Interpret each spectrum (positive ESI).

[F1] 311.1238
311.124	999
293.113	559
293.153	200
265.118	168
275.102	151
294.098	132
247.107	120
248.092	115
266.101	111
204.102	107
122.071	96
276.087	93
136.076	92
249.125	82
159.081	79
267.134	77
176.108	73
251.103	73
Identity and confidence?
The ion is C14H19N2O6+. Estimated probability 1.00. Observed at 2.1 min.
Annotated peaks: 311.124 C14H19N2O6+ (precursor); 294.098 C14H16NO6+ (NH3 lost); 293.113 C14H17N2O5+ (H2O lost); 276.087 C14H14NO5+ (H2O + NH3 lost); 275.102 C14H15N2O4+ (2 H2O lost); 267.134 C13H19N2O4+ (CO2 lost); 266.101 C13H16NO5+ (CH3NO lost); 265.118 C13H17N2O4+ (CH2O2 lost); 251.103 C12H15N2O4+ (C2H4O2 lost); 248.092 C13H14NO4+ (CH5NO2 lost); 247.107 C13H15N2O3+ (CH2O2 + H2O lost); 204.102 C12H14NO2+ (C2H5NO4 lost); 176.108 C11H14NO+ (C3H5NO5 lost); 159.081 C11H11O+ (C3H8N2O5 lost); 136.076 C8H10NO+ (C6H9NO5 lost)

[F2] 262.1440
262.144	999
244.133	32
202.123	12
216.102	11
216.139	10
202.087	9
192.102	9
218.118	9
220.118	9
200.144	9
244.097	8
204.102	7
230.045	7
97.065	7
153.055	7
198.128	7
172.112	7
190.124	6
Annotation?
The ion is C15H20NO3+. Estimated probability 0.99. Observed at 1.9 min.
Annotated peaks: 262.144 C15H20NO3+ (precursor); 244.133 C15H18NO2+ (H2O lost); 218.118 C13H16NO2+ (C2H4O lost); 216.139 C14H18NO+ (CH2O2 lost); 216.102 C13H14NO2+ (C2H6O lost); 204.102 C12H14NO2+ (C3H6O lost); 202.123 C13H16NO+ (C2H4O2 lost); 202.087 C12H12NO2+ (C3H8O lost); 200.144 C14H18N+ (CH2O3 lost); 198.128 C14H16N+ (CH2O2 + H2O lost); 192.102 C11H14NO2+ (C4H6O lost); 190.124 C12H16NO+ (C3H4O2 lost); 172.112 C12H14N+ (C3H6O3 lost); 153.055 C8H9O3+ (C7H11N lost); 97.065 C6H9O+ (C9H11NO2 lost)

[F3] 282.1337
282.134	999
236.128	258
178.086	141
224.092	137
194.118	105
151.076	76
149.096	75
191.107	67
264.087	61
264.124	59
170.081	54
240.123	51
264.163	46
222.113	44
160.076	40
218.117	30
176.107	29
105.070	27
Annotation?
Likely formula C14H19NO5 ([M+H]+, ion C14H20NO5+). Class: Carboxylic acids and derivatives. Estimated probability 0.94. Observed at 1.9 min.
Structure candidates for C14H19NO5 [M+H]+, most likely first: CC(=O)C=CC=C(C)C1CNC(C(=O)O)C1CC(=O)O (in silico): 0.22; something else: 0.78
Annotated peaks: 282.134 C14H20NO5+ (precursor); 264.124 C14H18NO4+ (H2O lost); 240.123 C12H18NO4+ (C2H2O lost); 236.128 C13H18NO3+ (CH2O2 lost); 224.092 C11H14NO4+ (C3H6O lost); 222.113 C12H16NO3+ (C2H4O2 lost); 218.117 C13H16NO2+ (CH2O2 + H2O lost); 194.118 C11H16NO2+ (C3H4O3 lost); 191.107 C12H15O2+ (C2H5NO3 lost); 178.086 C10H12NO2+ (C4H8O3 lost); 176.107 C11H14NO+ (C3H6O4 lost); 170.081 C8H12NO3+ (C6H8O2 lost); 160.076 C10H10NO+ (C4H10O4 lost); 151.076 C9H11O2+ (C5H9NO3 lost); 149.096 C10H13O+ (C4H7NO4 lost); 105.070 C8H9+ (C6H11NO5 lost)

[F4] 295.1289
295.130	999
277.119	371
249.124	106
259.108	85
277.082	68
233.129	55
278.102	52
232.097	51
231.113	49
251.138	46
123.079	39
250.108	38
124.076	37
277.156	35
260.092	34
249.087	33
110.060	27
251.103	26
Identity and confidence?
The ion is C14H19N2O5+. Estimated probability 1.00. Observed at 2.0 min.
Annotated peaks: 295.130 C14H19N2O5+ (precursor); 278.102 C14H16NO5+ (NH3 lost); 277.119 C14H17N2O4+ (H2O lost); 260.092 C14H14NO4+ (H2O + NH3 lost); 259.108 C14H15N2O3+ (2 H2O lost); 251.138 C13H19N2O3+ (CO2 lost); 251.103 C12H15N2O4+ (C2H4O lost); 250.108 C13H16NO4+ (CH3NO lost); 249.124 C13H17N2O3+ (CH2O2 lost); 249.087 C12H13N2O4+ (C2H6O lost); 233.129 C13H17N2O2+ (CH2O3 lost); 232.097 C13H14NO3+ (CH5NO2 lost); 231.113 C13H15N2O2+ (CH2O2 + H2O lost); 124.076 C7H10NO+ (C7H9NO4 lost); 110.060 C6H8NO+ (C8H11NO4 lost)

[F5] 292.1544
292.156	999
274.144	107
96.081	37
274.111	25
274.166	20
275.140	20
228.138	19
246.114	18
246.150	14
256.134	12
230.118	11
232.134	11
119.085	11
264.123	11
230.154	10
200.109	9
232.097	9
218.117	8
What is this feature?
Likely formula C16H21NO4 ([M+H]+, ion C16H22NO4+). Estimated probability 0.84. Observed at 2.1 min.
Structure candidates for C16H21NO4 [M+H]+, most likely first: O=C1C=C2C(O)(CCCN3CCC4=CCC(O)CC423)CO1: 0.06; O=C1CC2CC3C(=O)C4(O)N5CCCC13C4(C2)C(O)CC5: 0.06; something else: 0.88
Annotated peaks: 292.156 C16H22NO4+ (precursor); 274.144 C16H20NO3+ (H2O lost); 264.123 C14H18NO4+ (C2H4 lost); 256.134 C16H18NO2+ (2 H2O lost); 246.150 C15H20NO2+ (CH2O2 lost); 232.134 C14H18NO2+ (C2H4O2 lost); 232.097 C13H14NO3+ (C3H8O lost); 230.154 C15H20NO+ (CH2O3 lost); 230.118 C14H16NO2+ (C2H6O2 lost); 228.138 C15H18NO+ (CH2O2 + H2O lost); 218.117 C13H16NO2+ (C3H6O2 lost); 119.085 C9H11+ (C7H11NO4 lost); 96.081 C6H10N+ (C10H12O4 lost)

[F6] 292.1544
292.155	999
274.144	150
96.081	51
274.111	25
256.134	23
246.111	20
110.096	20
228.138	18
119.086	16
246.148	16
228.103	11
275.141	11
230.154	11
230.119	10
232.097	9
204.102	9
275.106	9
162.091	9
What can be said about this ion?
Likely formula C16H21NO4 ([M+H]+, ion C16H22NO4+). Estimated probability 0.92. Observed at 2.2 min.
Annotated peaks: 292.155 C16H22NO4+ (precursor); 274.144 C16H20NO3+ (H2O lost); 256.134 C16H18NO2+ (2 H2O lost); 246.148 C15H20NO2+ (CH2O2 lost); 232.097 C13H14NO3+ (C3H8O lost); 230.154 C15H20NO+ (CH2O3 lost); 230.119 C14H16NO2+ (C2H6O2 lost); 228.138 C15H18NO+ (CH2O2 + H2O lost); 228.103 C14H14NO2+ (C2H8O2 lost); 204.102 C12H14NO2+ (C4H8O2 lost); 162.091 C10H12NO+ (C6H10O3 lost); 119.086 C9H11+ (C7H11NO4 lost); 110.096 C7H12N+ (C9H10O4 lost); 96.081 C6H10N+ (C10H12O4 lost)

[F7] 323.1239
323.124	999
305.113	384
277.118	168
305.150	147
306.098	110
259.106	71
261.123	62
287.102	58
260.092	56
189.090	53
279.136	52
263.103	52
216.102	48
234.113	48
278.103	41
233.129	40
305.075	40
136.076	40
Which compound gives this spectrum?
The ion is C15H19N2O6+. Estimated probability 0.99. Observed at 2.2 min.
Annotated peaks: 323.124 C15H19N2O6+ (precursor); 306.098 C15H16NO6+ (NH3 lost); 305.113 C15H17N2O5+ (H2O lost); 287.102 C15H15N2O4+ (2 H2O lost); 278.103 C14H16NO5+ (CH3NO lost); 277.118 C14H17N2O4+ (CH2O2 lost); 263.103 C13H15N2O4+ (C2H4O2 lost); 261.123 C14H17N2O3+ (CH2O3 lost); 260.092 C14H14NO4+ (CH5NO2 lost); 234.113 C13H16NO3+ (C2H3NO3 lost); 233.129 C13H17N2O2+ (C2H2O4 lost); 216.102 C13H14NO2+ (C2H5NO4 lost); 189.090 C12H13O2+ (C3H6N2O4 lost); 136.076 C8H10NO+ (C7H9NO5 lost)

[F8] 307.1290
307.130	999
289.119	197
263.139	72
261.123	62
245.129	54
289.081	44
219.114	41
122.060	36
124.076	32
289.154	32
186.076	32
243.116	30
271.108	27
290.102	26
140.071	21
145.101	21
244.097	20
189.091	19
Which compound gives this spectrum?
The ion is C15H19N2O5+. Estimated probability 1.00. Observed at 2.1 min.
Annotated peaks: 307.130 C15H19N2O5+ (precursor); 290.102 C15H16NO5+ (NH3 lost); 289.119 C15H17N2O4+ (H2O lost); 271.108 C15H15N2O3+ (2 H2O lost); 263.139 C14H19N2O3+ (CO2 lost); 261.123 C14H17N2O3+ (CH2O2 lost); 245.129 C14H17N2O2+ (CH2O3 lost); 244.097 C14H14NO3+ (CH5NO2 lost); 189.091 C12H13O2+ (C3H6N2O3 lost); 186.076 C8H12NO4+ (C7H7NO lost); 145.101 C11H13+ (C4H6N2O5 lost); 140.071 C7H10NO2+ (C8H9NO3 lost); 124.076 C7H10NO+ (C8H9NO4 lost); 122.060 C7H8NO+ (C8H11NO4 lost)

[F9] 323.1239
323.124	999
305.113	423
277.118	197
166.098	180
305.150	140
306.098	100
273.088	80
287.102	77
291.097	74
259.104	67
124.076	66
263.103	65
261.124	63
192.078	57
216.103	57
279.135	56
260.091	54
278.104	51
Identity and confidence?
The ion is C15H19N2O6+. Estimated probability 0.99. Observed at 2.3 min.
Annotated peaks: 323.124 C15H19N2O6+ (precursor); 306.098 C15H16NO6+ (NH3 lost); 305.113 C15H17N2O5+ (H2O lost); 291.097 C14H15N2O5+ (CH4O lost); 279.135 C14H19N2O4+ (CO2 lost); 277.118 C14H17N2O4+ (CH2O2 lost); 273.088 C14H13N2O4+ (CH6O2 lost); 263.103 C13H15N2O4+ (C2H4O2 lost); 261.124 C14H17N2O3+ (CH2O3 lost); 260.091 C14H14NO4+ (CH5NO2 lost); 259.104 C11H17NO6+•; 192.078 C11H12O3+•; 124.076 C7H10NO+ (C8H9NO5 lost)

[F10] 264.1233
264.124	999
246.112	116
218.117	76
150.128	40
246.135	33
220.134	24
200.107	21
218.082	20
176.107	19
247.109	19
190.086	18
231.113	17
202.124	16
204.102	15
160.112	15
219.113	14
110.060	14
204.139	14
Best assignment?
Likely formula C14H17NO4 ([M+H]+, ion C14H18NO4+). Estimated probability 0.86. Observed at 2.2 min.
Annotated peaks: 264.124 C14H18NO4+ (precursor); 246.112 C14H16NO3+ (H2O lost); 220.134 C13H18NO2+ (CO2 lost); 218.117 C13H16NO2+ (CH2O2 lost); 218.082 C12H12NO3+ (C2H6O lost); 204.102 C12H14NO2+ (C2H4O2 lost); 202.124 C13H16NO+ (CH2O3 lost); 200.107 C13H14NO+ (CH2O2 + H2O lost); 190.086 C11H12NO2+ (C3H6O2 lost); 176.107 C11H14NO+ (C3H4O3 lost); 160.112 C11H14N+ (C3H4O4 lost); 150.128 C10H16N+ (C4H2O4 lost); 110.060 C6H8NO+ (C8H10O3 lost)

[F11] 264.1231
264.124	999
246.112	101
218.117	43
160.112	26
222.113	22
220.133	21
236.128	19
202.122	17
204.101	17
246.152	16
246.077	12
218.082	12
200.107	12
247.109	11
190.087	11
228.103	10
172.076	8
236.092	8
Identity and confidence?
The ion is C14H18NO4+. Estimated probability 1.00. Observed at 1.9 min.
Annotated peaks: 264.124 C14H18NO4+ (precursor); 246.112 C14H16NO3+ (H2O lost); 236.128 C13H18NO3+ (CO lost); 236.092 C12H14NO4+ (C2H4 lost); 222.113 C12H16NO3+ (C2H2O lost); 220.133 C13H18NO2+ (CO2 lost); 218.117 C13H16NO2+ (CH2O2 lost); 218.082 C12H12NO3+ (C2H6O lost); 204.101 C12H14NO2+ (C2H4O2 lost); 202.122 C13H16NO+ (CH2O3 lost); 200.107 C13H14NO+ (CH2O2 + H2O lost); 190.087 C11H12NO2+ (C3H6O2 lost); 172.076 C11H10NO+ (C3H8O3 lost); 160.112 C11H14N+ (C3H4O4 lost)

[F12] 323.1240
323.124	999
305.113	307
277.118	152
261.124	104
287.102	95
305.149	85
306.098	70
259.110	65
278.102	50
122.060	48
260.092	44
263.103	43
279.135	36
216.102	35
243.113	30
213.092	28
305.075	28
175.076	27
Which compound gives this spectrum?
The ion is C15H19N2O6+. Estimated probability 0.99. Observed at 1.9 min.
Annotated peaks: 323.124 C15H19N2O6+ (precursor); 306.098 C15H16NO6+ (NH3 lost); 305.113 C15H17N2O5+ (H2O lost); 287.102 C15H15N2O4+ (2 H2O lost); 279.135 C14H19N2O4+ (CO2 lost); 278.102 C14H16NO5+ (CH3NO lost); 277.118 C14H17N2O4+ (CH2O2 lost); 263.103 C13H15N2O4+ (C2H4O2 lost); 261.124 C14H17N2O3+ (CH2O3 lost); 260.092 C14H14NO4+ (CH5NO2 lost); 243.113 C14H15N2O2+ (CH4O4 lost); 216.102 C13H14NO2+ (C2H5NO4 lost); 213.092 C14H13O2+ (CH6N2O4 lost); 175.076 C11H11O2+ (C4H8N2O4 lost); 122.060 C7H8NO+

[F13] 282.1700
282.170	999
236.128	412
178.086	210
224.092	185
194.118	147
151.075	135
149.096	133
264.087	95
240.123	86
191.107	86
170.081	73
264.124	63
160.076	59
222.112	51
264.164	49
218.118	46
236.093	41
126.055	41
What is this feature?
The ion is C15H24NO4+. Estimated probability 1.00. Observed at 2.0 min.
Annotated peaks: 282.170 C15H24NO4+ (precursor); 240.123 C12H18NO4+ (C3H6 lost); 236.128 C13H18NO3+ (C2H6O lost); 224.092 C11H14NO4+ (C4H10 lost); 222.112 C12H16NO3+ (C3H8O lost); 218.118 C13H16NO2+ (C2H8O2 lost); 194.118 C11H16NO2+ (C4H8O2 lost); 191.107 C12H15O2+ (C3H9NO2 lost); 178.086 C10H12NO2+ (C5H12O2 lost); 170.081 C8H12NO3+ (C7H12O lost); 151.075 C9H11O2+ (C6H13NO2 lost); 149.096 C10H13O+ (C5H11NO3 lost); 126.055 C6H8NO2+ (C9H16O2 lost)

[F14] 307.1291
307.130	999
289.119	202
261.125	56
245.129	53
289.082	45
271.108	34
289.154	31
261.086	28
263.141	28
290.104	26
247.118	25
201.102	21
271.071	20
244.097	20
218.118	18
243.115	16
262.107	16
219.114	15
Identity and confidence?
The ion is C15H19N2O5+. Estimated probability 0.99. Observed at 1.9 min.
Annotated peaks: 307.130 C15H19N2O5+ (precursor); 289.119 C15H17N2O4+ (H2O lost); 271.108 C15H15N2O3+ (2 H2O lost); 262.107 C14H16NO4+ (CH3NO lost); 261.086 C13H13N2O4+ (C2H6O lost); 245.129 C14H17N2O2+ (CH2O3 lost); 244.097 C14H14NO3+ (CH5NO2 lost); 219.114 C12H15N2O2+ (C3H4O3 lost); 218.118 C13H16NO2+ (C2H3NO3 lost); 201.102 C12H13N2O+ (C3H6O4 lost)

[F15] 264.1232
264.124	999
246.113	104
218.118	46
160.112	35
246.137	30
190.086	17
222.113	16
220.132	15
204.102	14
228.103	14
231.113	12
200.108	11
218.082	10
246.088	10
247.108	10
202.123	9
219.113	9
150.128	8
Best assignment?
Likely formula C14H17NO4 ([M+H]+, ion C14H18NO4+). Estimated probability 0.88. Observed at 2.1 min.
Annotated peaks: 264.124 C14H18NO4+ (precursor); 246.113 C14H16NO3+ (H2O lost); 228.103 C14H14NO2+ (2 H2O lost); 222.113 C12H16NO3+ (C2H2O lost); 218.118 C13H16NO2+ (CH2O2 lost); 218.082 C12H12NO3+ (C2H6O lost); 204.102 C12H14NO2+ (C2H4O2 lost); 202.123 C13H16NO+ (CH2O3 lost); 200.108 C13H14NO+ (CH2O2 + H2O lost); 190.086 C11H12NO2+ (C3H6O2 lost); 160.112 C11H14N+ (C3H4O4 lost); 150.128 C10H16N+ (C4H2O4 lost)

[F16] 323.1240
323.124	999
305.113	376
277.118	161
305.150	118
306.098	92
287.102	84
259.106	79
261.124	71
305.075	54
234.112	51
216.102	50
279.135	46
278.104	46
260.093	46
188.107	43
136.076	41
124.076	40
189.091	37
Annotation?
The ion is C15H19N2O6+. Estimated probability 0.99. Observed at 2.1 min.
Annotated peaks: 323.124 C15H19N2O6+ (precursor); 306.098 C15H16NO6+ (NH3 lost); 305.113 C15H17N2O5+ (H2O lost); 277.118 C14H17N2O4+ (CH2O2 lost); 261.124 C14H17N2O3+ (CH2O3 lost); 260.093 C14H14NO4+ (CH5NO2 lost); 234.112 C13H16NO3+ (C2H3NO3 lost); 216.102 C13H14NO2+ (C2H5NO4 lost); 189.091 C12H13O2+ (C3H6N2O4 lost); 188.107 C12H14NO+ (C3H5NO5 lost); 136.076 C8H10NO+ (C7H9NO5 lost); 124.076 C7H10NO+ (C8H9NO5 lost)

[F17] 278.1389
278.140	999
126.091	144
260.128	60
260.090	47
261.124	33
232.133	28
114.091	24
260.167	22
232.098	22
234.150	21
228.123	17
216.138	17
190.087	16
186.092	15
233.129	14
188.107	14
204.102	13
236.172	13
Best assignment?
The ion is C15H20NO4+. Estimated probability 1.00. Observed at 2.3 min.
Annotated peaks: 278.140 C15H20NO4+ (precursor); 260.128 C15H18NO3+ (H2O lost); 234.150 C14H20NO2+ (CO2 lost); 232.133 C14H18NO2+ (CH2O2 lost); 232.098 C13H14NO3+ (C2H6O lost); 228.123 C11H18NO4+ (C4H2 lost); 216.138 C14H18NO+ (CH2O3 lost); 204.102 C12H14NO2+ (C3H6O2 lost); 190.087 C11H12NO2+ (C4H8O2 lost); 188.107 C12H14NO+ (C3H6O3 lost); 186.092 C12H12NO+ (C3H8O3 lost); 126.091 C7H12NO+ (C8H8O3 lost); 114.091 C6H12NO+ (C9H8O3 lost)

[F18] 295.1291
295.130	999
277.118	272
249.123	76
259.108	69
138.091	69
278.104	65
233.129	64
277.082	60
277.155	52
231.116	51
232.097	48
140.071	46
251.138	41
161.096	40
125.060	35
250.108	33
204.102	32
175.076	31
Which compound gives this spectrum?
The ion is C14H19N2O5+. Estimated probability 1.00. Observed at 2.2 min.
Annotated peaks: 295.130 C14H19N2O5+ (precursor); 277.118 C14H17N2O4+ (H2O lost); 259.108 C14H15N2O3+ (2 H2O lost); 251.138 C13H19N2O3+ (CO2 lost); 250.108 C13H16NO4+ (CH3NO lost); 249.123 C13H17N2O3+ (CH2O2 lost); 233.129 C13H17N2O2+ (CH2O3 lost); 232.097 C13H14NO3+ (CH5NO2 lost); 204.102 C12H14NO2+ (C2H5NO3 lost); 175.076 C11H11O2+ (C3H8N2O3 lost); 161.096 C11H13O+ (C3H6N2O4 lost); 140.071 C7H10NO2+ (C7H9NO3 lost); 138.091 C8H12NO+ (C6H7NO4 lost); 125.060 C7H9O2+ (C7H10N2O3 lost)

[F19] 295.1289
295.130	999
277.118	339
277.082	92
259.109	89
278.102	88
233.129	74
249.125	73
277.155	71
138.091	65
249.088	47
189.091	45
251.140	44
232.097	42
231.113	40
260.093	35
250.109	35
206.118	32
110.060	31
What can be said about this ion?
The ion is C14H19N2O5+. Estimated probability 1.00. Observed at 2.1 min.
Annotated peaks: 295.130 C14H19N2O5+ (precursor); 278.102 C14H16NO5+ (NH3 lost); 277.118 C14H17N2O4+ (H2O lost); 251.140 C13H19N2O3+ (CO2 lost); 249.088 C12H13N2O4+ (C2H6O lost); 233.129 C13H17N2O2+ (CH2O3 lost); 232.097 C13H14NO3+ (CH5NO2 lost); 231.113 C13H15N2O2+ (CH2O2 + H2O lost); 206.118 C12H16NO2+ (C2H3NO3 lost); 189.091 C12H13O2+ (C2H6N2O3 lost); 138.091 C8H12NO+ (C6H7NO4 lost); 110.060 C6H8NO+ (C8H11NO4 lost)

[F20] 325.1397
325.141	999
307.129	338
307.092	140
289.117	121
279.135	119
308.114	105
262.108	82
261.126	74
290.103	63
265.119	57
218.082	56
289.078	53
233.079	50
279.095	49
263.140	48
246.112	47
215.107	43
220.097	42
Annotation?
The ion is C15H21N2O6+. Estimated probability 0.99. Observed at 2.1 min.
Annotated peaks: 325.141 C15H21N2O6+ (precursor); 307.129 C15H19N2O5+ (H2O lost); 290.103 C15H16NO5+ (H2O + NH3 lost); 279.135 C14H19N2O4+ (CH2O2 lost); 263.140 C14H19N2O3+ (CH2O3 lost); 262.108 C14H16NO4+ (CH5NO2 lost); 246.112 C14H16NO3+ (CH5NO3 lost); 220.097 C12H14NO3+ (C3H7NO3 lost); 218.082 C12H12NO3+ (C3H9NO3 lost); 215.107 C14H15O2+ (CH6N2O4 lost)

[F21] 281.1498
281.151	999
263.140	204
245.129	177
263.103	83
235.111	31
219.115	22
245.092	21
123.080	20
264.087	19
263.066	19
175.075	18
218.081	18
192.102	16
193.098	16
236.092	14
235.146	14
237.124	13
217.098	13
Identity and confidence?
The ion is C14H21N2O4+. Estimated probability 0.99. Observed at 1.9 min.
Structure candidates for C14H20N2O4 [M+H]+, most likely first: NCCCC(NC(Cc1ccccc1)C(=O)O)C(=O)O: 0.15; 2,5-bis(propylamino)terephthalic acid, CCCNc1cc(C(=O)O)c(NCCC)cc1C(=O)O: 0.09; something else: 0.76
Annotated peaks: 281.151 C14H21N2O4+ (precursor); 263.140 C14H19N2O3+ (H2O lost); 245.129 C14H17N2O2+ (2 H2O lost); 237.124 C12H17N2O3+ (C2H4O lost); 236.092 C12H14NO4+ (C2H7N lost); 218.081 C12H12NO3+ (C2H9NO lost); 193.098 C10H13N2O2+ (C4H8O2 lost); 192.102 C11H14NO2+ (C3H7NO2 lost); 175.075 C11H11O2+ (C3H10N2O2 lost); 123.080 C8H11O+ (C6H10N2O3 lost)

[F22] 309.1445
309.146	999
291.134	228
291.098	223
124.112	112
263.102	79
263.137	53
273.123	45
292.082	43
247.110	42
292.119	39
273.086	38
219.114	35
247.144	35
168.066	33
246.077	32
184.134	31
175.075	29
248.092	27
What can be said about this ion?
The ion is C15H21N2O5+. Estimated probability 0.99. Observed at 2.1 min.
Annotated peaks: 309.146 C15H21N2O5+ (precursor); 291.134 C15H19N2O4+ (H2O lost); 273.123 C15H17N2O3+ (2 H2O lost); 248.092 C13H14NO4+ (C2H7NO lost); 247.144 C14H19N2O2+ (CH2O3 lost); 246.077 C13H12NO4+ (C2H9NO lost); 184.134 C10H18NO2+ (C5H3NO3 lost); 175.075 C11H11O2+ (C4H10N2O3 lost); 168.066 C8H10NO3+ (C7H11NO2 lost); 124.112 C8H14N+ (C7H7NO5 lost)

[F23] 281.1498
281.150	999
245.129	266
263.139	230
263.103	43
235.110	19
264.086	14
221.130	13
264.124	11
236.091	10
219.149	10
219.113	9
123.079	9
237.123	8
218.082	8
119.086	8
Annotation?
The ion is C14H21N2O4+. Estimated probability 0.99. Observed at 2.0 min.
Structure candidates for C14H20N2O4 [M+H]+, most likely first: NCCCC(NC(Cc1ccccc1)C(=O)O)C(=O)O: 0.16; 2,5-bis(propylamino)terephthalic acid, CCCNc1cc(C(=O)O)c(NCCC)cc1C(=O)O: 0.09; something else: 0.75
Annotated peaks: 281.150 C14H21N2O4+ (precursor); 263.139 C14H19N2O3+ (H2O lost); 245.129 C14H17N2O2+ (2 H2O lost)

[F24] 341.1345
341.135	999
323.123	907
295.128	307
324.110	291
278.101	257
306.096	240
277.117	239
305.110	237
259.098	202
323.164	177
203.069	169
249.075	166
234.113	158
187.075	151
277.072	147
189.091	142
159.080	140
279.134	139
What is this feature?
The ion is C15H21N2O7+. Estimated probability 0.95. Observed at 2.3 min.
Annotated peaks: 341.135 C15H21N2O7+ (precursor); 323.123 C15H19N2O6+ (H2O lost); 306.096 C15H16NO6+ (H2O + NH3 lost); 295.128 C14H19N2O5+ (CH2O2 lost); 279.134 C14H19N2O4+ (CH2O3 lost); 278.101 C14H16NO5+ (CH5NO2 lost); 249.075 C13H13O5+ (C2H8N2O2 lost); 234.113 C13H16NO3+ (C2H5NO4 lost); 189.091 C12H13O2+ (C3H8N2O5 lost); 187.075 C12H11O2+ (C3H10N2O5 lost); 159.080 C11H11O+ (C4H10N2O6 lost)

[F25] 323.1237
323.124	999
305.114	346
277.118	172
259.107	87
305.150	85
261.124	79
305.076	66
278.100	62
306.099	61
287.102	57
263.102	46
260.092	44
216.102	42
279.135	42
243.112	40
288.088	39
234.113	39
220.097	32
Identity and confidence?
The ion is C15H19N2O6+. Estimated probability 0.99. Observed at 1.8 min.
Annotated peaks: 323.124 C15H19N2O6+ (precursor); 305.114 C15H17N2O5+ (H2O lost); 288.088 C15H14NO5+ (H2O + NH3 lost); 279.135 C14H19N2O4+ (CO2 lost); 277.118 C14H17N2O4+ (CH2O2 lost); 263.102 C13H15N2O4+ (C2H4O2 lost); 261.124 C14H17N2O3+ (CH2O3 lost); 260.092 C14H14NO4+ (CH5NO2 lost); 259.107 C14H15N2O3+ (CH2O2 + H2O lost); 243.112 C14H15N2O2+ (CH4O4 lost); 234.113 C13H16NO3+ (C2H3NO3 lost); 220.097 C12H14NO3+ (C3H5NO3 lost); 216.102 C13H14NO2+ (C2H5NO4 lost)

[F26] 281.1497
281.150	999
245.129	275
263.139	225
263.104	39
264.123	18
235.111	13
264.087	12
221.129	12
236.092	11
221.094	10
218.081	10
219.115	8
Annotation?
The ion is C14H21N2O4+. Estimated probability 0.99. Observed at 2.1 min.
Structure candidates for C14H20N2O4 [M+H]+, most likely first: NCCCC(NC(Cc1ccccc1)C(=O)O)C(=O)O: 0.16; 2,5-bis(propylamino)terephthalic acid, CCCNc1cc(C(=O)O)c(NCCC)cc1C(=O)O: 0.09; something else: 0.75
Annotated peaks: 281.150 C14H21N2O4+ (precursor); 264.123 C14H18NO4+ (NH3 lost); 263.139 C14H19N2O3+ (H2O lost); 245.129 C14H17N2O2+ (2 H2O lost); 236.092 C12H14NO4+ (C2H7N lost); 221.129 C12H17N2O2+ (C2H4O2 lost)

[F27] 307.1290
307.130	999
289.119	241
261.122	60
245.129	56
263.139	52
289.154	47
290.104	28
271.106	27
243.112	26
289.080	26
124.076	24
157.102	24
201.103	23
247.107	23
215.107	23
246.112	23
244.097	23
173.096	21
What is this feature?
The ion is C15H19N2O5+. Estimated probability 0.99. Observed at 2.4 min.
Annotated peaks: 307.130 C15H19N2O5+ (precursor); 289.119 C15H17N2O4+ (H2O lost); 263.139 C14H19N2O3+ (CO2 lost); 246.112 C14H16NO3+ (CH3NO2 lost); 245.129 C14H17N2O2+ (CH2O3 lost); 244.097 C14H14NO3+ (CH5NO2 lost); 243.112 C14H15N2O2+ (CH2O2 + H2O lost); 215.107 C14H15O2+ (CH4N2O3 lost); 201.103 C12H13N2O+ (C3H6O4 lost); 173.096 C12H13O+ (C3H6N2O4 lost); 157.102 C12H13+ (C3H6N2O5 lost); 124.076 C7H10NO+ (C8H9NO4 lost)

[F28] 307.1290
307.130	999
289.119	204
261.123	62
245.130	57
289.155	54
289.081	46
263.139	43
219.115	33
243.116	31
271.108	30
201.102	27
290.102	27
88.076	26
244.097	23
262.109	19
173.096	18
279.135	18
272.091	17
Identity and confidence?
The ion is C15H19N2O5+. Estimated probability 1.00. Observed at 2.3 min.
Annotated peaks: 307.130 C15H19N2O5+ (precursor); 290.102 C15H16NO5+ (NH3 lost); 289.119 C15H17N2O4+ (H2O lost); 279.135 C14H19N2O4+ (CO lost); 272.091 C15H14NO4+ (H2O + NH3 lost); 271.108 C15H15N2O3+ (2 H2O lost); 263.139 C14H19N2O3+ (CO2 lost); 261.123 C14H17N2O3+ (CH2O2 lost); 244.097 C14H14NO3+ (CH5NO2 lost); 201.102 C12H13N2O+ (C3H6O4 lost); 173.096 C12H13O+ (C3H6N2O4 lost); 88.076 C4H10NO+

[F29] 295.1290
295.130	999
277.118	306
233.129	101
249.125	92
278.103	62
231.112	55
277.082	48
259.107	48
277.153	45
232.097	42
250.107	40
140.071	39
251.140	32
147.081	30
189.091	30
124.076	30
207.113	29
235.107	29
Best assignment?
The ion is C14H19N2O5+. Estimated probability 1.00. Observed at 2.3 min.
Annotated peaks: 295.130 C14H19N2O5+ (precursor); 278.103 C14H16NO5+ (NH3 lost); 277.118 C14H17N2O4+ (H2O lost); 259.107 C14H15N2O3+ (2 H2O lost); 250.107 C13H16NO4+ (CH3NO lost); 235.107 C12H15N2O3+ (C2H4O2 lost); 233.129 C13H17N2O2+ (CH2O3 lost); 232.097 C13H14NO3+ (CH5NO2 lost); 231.112 C13H15N2O2+ (CH2O2 + H2O lost); 207.113 C11H15N2O2+ (C3H4O3 lost); 189.091 C12H13O2+ (C2H6N2O3 lost); 147.081 C10H11O+ (C4H8N2O4 lost); 140.071 C7H10NO2+ (C7H9NO3 lost); 124.076 C7H10NO+ (C7H9NO4 lost)

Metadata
Source given for the study: environmental samples
Acquired on: Q Exactive
Preparation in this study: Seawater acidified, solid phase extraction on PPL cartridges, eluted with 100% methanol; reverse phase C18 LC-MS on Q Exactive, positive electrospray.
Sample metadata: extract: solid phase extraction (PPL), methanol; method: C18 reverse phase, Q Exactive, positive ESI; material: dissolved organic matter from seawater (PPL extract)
Study: Lab ETNP 2017 and 2018
